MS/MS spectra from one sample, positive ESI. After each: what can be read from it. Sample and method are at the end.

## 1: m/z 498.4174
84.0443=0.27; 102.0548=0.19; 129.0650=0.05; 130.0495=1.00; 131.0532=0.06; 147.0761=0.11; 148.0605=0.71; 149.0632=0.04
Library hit: CCCCCCCCCCCCCCCCCCCCCCCC(=O)NC(CCC(=O)O)C(=O)O; C29H55NO5; [M+H]+. Branching and double-bond position are not determined by this spectrum. RT = 594 s.
Peak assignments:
84.0443: C4H6NO+
102.0548: C4H8NO2+
130.0495: C5H8NO3+
148.0605: C5H10NO4+

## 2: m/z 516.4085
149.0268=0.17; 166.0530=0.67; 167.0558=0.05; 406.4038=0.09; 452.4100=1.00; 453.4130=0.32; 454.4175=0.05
Ion C29H58NO4S+, likely [M+H]+ of C29H57NO4S; structure open. Confidence 0.99. RT = 606 s.
Chance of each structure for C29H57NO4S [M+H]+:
CCCCCCCCCCCCCCCCCCCCCCCC(=O)NC(CCS(C)=O)C(=O)O (in silico) (0.13)
other (0.87)
Peak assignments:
149.0268: C5H9O3S+
166.0530: C5H12NO3S+
406.4038: C27H52NO+ (loss of C2H6O3S)
452.4100: C28H54NO3+ (loss of CH4OS)

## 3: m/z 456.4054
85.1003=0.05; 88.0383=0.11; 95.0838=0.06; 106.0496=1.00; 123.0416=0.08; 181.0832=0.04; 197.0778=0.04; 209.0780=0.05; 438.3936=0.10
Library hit: CCCCCCCCCCCCCCCCCCCCCCCC(=O)NC(CO)C(=O)O; C27H53NO4; [M+H]+. Branching and double-bond position are not determined by this spectrum. RT = 604 s.
Peak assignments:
85.1003: C6H13+
88.0383: C3H6NO2+
106.0496: C3H8NO3+
438.3936: C27H52NO3+ (loss of H2O)

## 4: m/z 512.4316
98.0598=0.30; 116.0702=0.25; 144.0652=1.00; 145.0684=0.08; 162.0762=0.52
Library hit: CCCCCCCCCCCCCCCCCCCCCCCC(=O)NC(CCCC(=O)O)C(=O)O; C30H57NO5; [M+H]+. The spectrum does not place double bonds or branches. RT = 596 s.
Peak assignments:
98.0598: C5H8NO+
116.0702: C5H10NO2+
144.0652: C6H10NO3+
162.0762: C6H12NO4+

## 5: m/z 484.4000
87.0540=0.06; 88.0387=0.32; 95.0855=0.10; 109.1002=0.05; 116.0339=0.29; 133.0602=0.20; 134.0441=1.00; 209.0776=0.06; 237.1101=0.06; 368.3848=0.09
Ion C28H54NO5+, likely [M+H]+ of C28H53NO5; structure open. Likely class: Carboxylic acids and derivatives. Confidence 0.98. RT = 598 s.
Peak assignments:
88.0387: C3H6NO2+
95.0855: C7H11+
109.1002: C8H13+
116.0339: C4H6NO3+
134.0441: C4H8NO4+

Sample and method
Acquired on: maXis
Run details: method: LC-MS/MS positive mode, maXis Q-ToF; material: synthetic N-acyl amide mixture from C24:0 fatty acid; run type: standard
Project: Synthetic mixtures of acyl amides
Repository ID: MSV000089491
